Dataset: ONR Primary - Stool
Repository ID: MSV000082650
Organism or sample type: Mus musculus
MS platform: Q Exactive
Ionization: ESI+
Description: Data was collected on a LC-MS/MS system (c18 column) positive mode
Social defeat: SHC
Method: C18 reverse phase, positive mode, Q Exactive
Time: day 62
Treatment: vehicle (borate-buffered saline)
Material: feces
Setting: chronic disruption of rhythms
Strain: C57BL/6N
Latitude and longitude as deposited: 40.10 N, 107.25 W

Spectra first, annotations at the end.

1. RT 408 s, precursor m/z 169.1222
m/z=55.055, I=11 [C4H7+]; m/z=57.034, I=3 [C3H5O+]; m/z=57.070, I=11 [C4H9+]; m/z=67.055, I=13 [C5H7+]; m/z=68.997, I=13 [C3HO2+]; m/z=69.070, I=5 [C5H9+]; m/z=71.013, I=62 [C3H3O2+ (loss of C7H14)]; m/z=71.049, I=5 [C4H7O+ (loss of C6H10O)]; m/z=79.054, I=2; m/z=81.034, I=5 [C5H5O+ (loss of C5H12O)]; m/z=81.070, I=19 [C6H9+ (loss of C4H8O2)]; m/z=83.049, I=3 [C5H7O+ (loss of C5H10O)]; m/z=83.086, I=4 [C6H11+ (loss of C4H6O2)]; m/z=88.968, I=2; m/z=95.049, I=3 [C6H7O+ (loss of C4H10O)]; m/z=97.101, I=2; m/z=99.044, I=19 [C5H7O2+ (loss of C5H10)]; m/z=107.085, I=3 [C8H11+ (loss of C2H6O2)]; m/z=109.101, I=4 [C8H13+ (loss of C2H4O2)]; m/z=113.060, I=28 [C6H9O2+ (loss of C4H8)]; m/z=127.075, I=9 [C7H11O2+ (loss of C3H6)]; m/z=128.951, I=10; m/z=146.961, I=9; m/z=169.122, I=100 [C10H17O2+ (precursor)]
2. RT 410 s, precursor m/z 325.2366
m/z=67.054, I=3; m/z=69.070, I=3; m/z=71.086, I=14 [C5H11+]; m/z=81.070, I=5 [C6H9+]; m/z=83.085, I=4; m/z=97.101, I=5 [C7H13+]; m/z=99.081, I=11 [C6H11O+]; m/z=107.086, I=4 [C8H11+]; m/z=125.096, I=11 [C8H13O+]; m/z=275.200, I=5 [C18H27O2+ (loss of CH6O2)]; m/z=293.211, I=100 [C18H29O3+ (loss of CH4O)]; m/z=294.215, I=4; m/z=307.227, I=12 [C19H31O3+ (loss of H2O)]
3. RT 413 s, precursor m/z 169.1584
m/z=53.039, I=5 [C4H5+]; m/z=55.055, I=50 [C4H7+]; m/z=57.034, I=62 [C3H5O+]; m/z=57.070, I=37 [C4H9+]; m/z=67.055, I=91 [C5H7+]; m/z=69.070, I=41 [C5H9+]; m/z=70.958, I=5; m/z=71.049, I=34 [C4H7O+ (loss of C7H14)]; m/z=71.086, I=5 [C5H11+ (loss of C6H10O)]; m/z=79.054, I=7 [C6H7+ (loss of C5H14O)]; m/z=81.070, I=100 [C6H9+ (loss of C5H12O)]; m/z=82.073, I=3; m/z=83.086, I=17 [C6H11+ (loss of C5H10O)]; m/z=85.065, I=7 [C5H9O+ (loss of C6H12)]; m/z=88.968, I=13; m/z=91.911, I=5; m/z=93.057, I=4; m/z=95.085, I=100 [C7H11+ (loss of C4H10O)]; m/z=97.101, I=7 [C7H13+ (loss of C4H8O)]; m/z=107.086, I=5 [C8H11+ (loss of C3H10O)]; m/z=109.101, I=35 [C8H13+ (loss of C3H8O)]; m/z=123.117, I=14 [C9H15+ (loss of C2H6O)]; m/z=128.951, I=49; m/z=146.961, I=39
4. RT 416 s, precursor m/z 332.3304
m/z=58.066, I=21 [C3H8N+]; m/z=91.054, I=61 [C7H7+]; m/z=91.912, I=2; m/z=193.861, I=2; m/z=240.269, I=26 [C16H34N+ (loss of C7H8)]; m/z=241.270, I=2; m/z=332.331, I=100 [C23H42N+ (precursor)]
5. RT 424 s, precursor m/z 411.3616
m/z=67.055, I=9 [C5H7+]; m/z=79.054, I=9 [C6H7+]; m/z=81.070, I=78 [C6H9+]; m/z=93.070, I=22 [C7H9+]; m/z=95.086, I=78 [C7H11+]; m/z=97.101, I=9 [C7H13+]; m/z=107.086, I=41 [C8H11+]; m/z=109.101, I=100 [C8H13+]; m/z=119.086, I=30 [C9H11+]; m/z=121.101, I=89 [C9H13+]; m/z=123.117, I=99 [C9H15+]; m/z=133.101, I=34 [C10H13+]; m/z=135.117, I=66 [C10H15+]; m/z=147.117, I=20 [C11H15+]; m/z=149.133, I=50 [C11H17+]; m/z=161.132, I=38 [C12H17+]; m/z=163.148, I=33 [C12H19+]; m/z=175.147, I=40 [C13H19+]; m/z=177.164, I=75 [C13H21+]; m/z=187.147, I=11 [C14H19+]; m/z=189.164, I=54 [C14H21+]; m/z=191.179, I=43 [C14H23+]; m/z=203.179, I=36 [C15H23+]; m/z=205.196, I=12 [C15H25+]; m/z=215.180, I=10 [C16H23+]; m/z=217.195, I=12 [C16H25+]; m/z=393.350, I=28 [C29H45+ (loss of H2O)]; m/z=411.362, I=97 [C29H47O+ (precursor)]
6. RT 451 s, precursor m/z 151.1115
m/z=67.055, I=19 [C5H7+ (loss of C5H8O)]; m/z=81.033, I=13 [C5H5O+ (loss of C5H10)]; m/z=81.070, I=12 [C6H9+ (loss of C4H6O)]; m/z=87.004, I=3; m/z=89.010, I=3; m/z=91.075, I=3; m/z=95.049, I=6 [C6H7O+ (loss of C4H8)]; m/z=95.085, I=32 [C7H11+ (loss of C3H4O)]; m/z=105.070, I=6 [C8H9+ (loss of C2H6O)]; m/z=110.071, I=4; m/z=123.080, I=38 [C8H11O+ (loss of C2H4)]; m/z=151.112, I=100 [C10H15O+ (precursor)]
7. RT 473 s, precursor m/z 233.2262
m/z=55.055, I=4 [C4H7+]; m/z=67.055, I=37 [C5H7+]; m/z=69.070, I=7 [C5H9+]; m/z=79.054, I=17 [C6H7+]; m/z=81.070, I=57 [C6H9+]; m/z=83.086, I=6 [C6H11+]; m/z=93.070, I=36 [C7H9+]; m/z=95.086, I=50 [C7H11+]; m/z=107.086, I=30 [C8H11+]; m/z=109.101, I=10 [C8H13+]; m/z=121.101, I=100 [C9H13+]; m/z=123.117, I=5 [C9H15+]; m/z=130.071, I=4; m/z=135.117, I=80 [C10H15+ (loss of C7H14)]; m/z=137.133, I=8 [C10H17+ (loss of C7H12)]; m/z=149.133, I=39 [C11H17+ (loss of C6H12)]; m/z=151.148, I=17 [C11H19+ (loss of C6H10)]; m/z=163.148, I=4 [C12H19+ (loss of C5H10)]; m/z=173.063, I=5; m/z=233.227, I=98 [C17H29+ (precursor)]
8. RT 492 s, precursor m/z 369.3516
m/z=69.070, I=14 [C5H9+]; m/z=81.070, I=35 [C6H9+]; m/z=83.086, I=14 [C6H11+]; m/z=93.070, I=13 [C7H9+]; m/z=95.085, I=43 [C7H11+]; m/z=97.101, I=9 [C7H13+]; m/z=107.086, I=21 [C8H11+]; m/z=109.101, I=27 [C8H13+]; m/z=111.117, I=10 [C8H15+]; m/z=121.101, I=21 [C9H13+]; m/z=123.117, I=16 [C9H15+]; m/z=133.101, I=9 [C10H13+]; m/z=135.117, I=26 [C10H15+]; m/z=137.133, I=5 [C10H17+]; m/z=147.117, I=17 [C11H15+]; m/z=149.133, I=17 [C11H17+]; m/z=161.133, I=13 [C12H17+]; m/z=163.148, I=15 [C12H19+]; m/z=175.148, I=14 [C13H19+]; m/z=177.164, I=10 [C13H21+]; m/z=189.164, I=18 [C14H21+]; m/z=203.180, I=13 [C15H23+]; m/z=205.195, I=10 [C15H25+]; m/z=215.179, I=10 [C16H23+]; m/z=243.210, I=5 [C18H27+]; m/z=257.226, I=10 [C19H29+]; m/z=287.274, I=5 [C21H35+ (loss of C6H10)]; m/z=369.352, I=100 [C27H45+ (precursor)]
9. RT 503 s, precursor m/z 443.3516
m/z=136.923, I=7; m/z=145.978, I=8; m/z=165.091, I=100 [C10H13O2+]; m/z=205.122, I=13 [C13H17O2+]; m/z=335.838, I=10; m/z=387.429, I=8; m/z=443.351, I=11 [C29H47O3+ (precursor)]
10. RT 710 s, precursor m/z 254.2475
m/z=55.055, I=4 [C4H7+]; m/z=57.070, I=13 [C4H9+]; m/z=60.045, I=18 [C2H6NO+]; m/z=69.070, I=19 [C5H9+]; m/z=80.948, I=3; m/z=83.086, I=15 [C6H11+]; m/z=85.101, I=3 [C6H13+]; m/z=97.101, I=11 [C7H13+]; m/z=100.076, I=3 [C5H10NO+]; m/z=111.117, I=4 [C8H15+]; m/z=172.087, I=5; m/z=202.874, I=3; m/z=208.884, I=4; m/z=212.237, I=33 [C14H30N+ (loss of C2H2O)]; m/z=213.114, I=3; m/z=220.883, I=5; m/z=231.899, I=12; m/z=254.248, I=100 [C16H32NO+ (precursor)]

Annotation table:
1 (169.1222): Ion formula C10H17O2+; adduct and structure open. Confidence 1.00.
2 (325.2366): Ion formula C19H33O4+; adduct and structure open. Confidence 1.00.
3 (169.1584): Ion C11H21O+, likely [M+H]+ of C11H20O; structure open.
Structure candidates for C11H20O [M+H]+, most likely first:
- 0.18 2-undecenal, CCCCCCCCC=CC=O
- 0.82 other
4 (332.3304): Ion formula C23H42N+; adduct and structure open. Confidence 1.00.
5 (411.3616): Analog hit: Katonic acid methyl ester | COC(=O)C1(C)CCC2(C)CCC3(C)C(=CCC4C5(C)CCC(O)C(C)(C)C5CCC43C)C2C1 | [M+H-H2O]+ | delta -42.0106 | -C2H2O. That gives C29H47O+.
6 (151.1115): Ion formula C10H15O+; adduct and structure open. Confidence 1.00.
7 (233.2262): Ion formula C17H29+; adduct and structure open.
8 (369.3516): Ion formula C27H45+; adduct and structure open. Confidence 1.00.
9 (443.3516): Ion formula C29H47O3+; adduct and structure open. Confidence 0.94.
Structure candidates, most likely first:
- 0.21 CC(C)=CCCC(C)=CCCC(C)=CCCC(C)(O)CCc1c(C)c(O)c(C)c(C)c1O as [M+H]+
- 0.06 CC(C)=CCCC(C)=CCCC(C)=CCCC(C)(O)CCc1c(C)c(C)c(O)c(O)c1C as [M+H]+
- 0.06 13'-carboxy-alpha-tocopherol, Cc1c(C)c2c(c(C)c1O)CCC(C)(CCCC(C)CCCC(C)CCCC(C)C(=O)O)O2 as [M+H-H2O]+
- 0.04 CC(C)=CCCC(C)=CCCC(C)=CCCC(C)(O)CCc1c(C)c(C)c(C)c(O)c1O as [M+H]+
- 0.63 other
10 (254.2475): Ion formula C16H32NO+; adduct and structure open. Confidence 1.00.
Structure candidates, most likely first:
- 0.19 N-[(Z)-tetradec-9-enyl]acetamide, CCCCC=CCCCCCCCCNC(C)=O as [M+H]+
- 0.04 N-(3-hydroxytetradecan-2-yl)acetamide, CCCCCCCCCCCC(O)C(C)NC(C)=O as [M+H-H2O]+
- 0.77 other
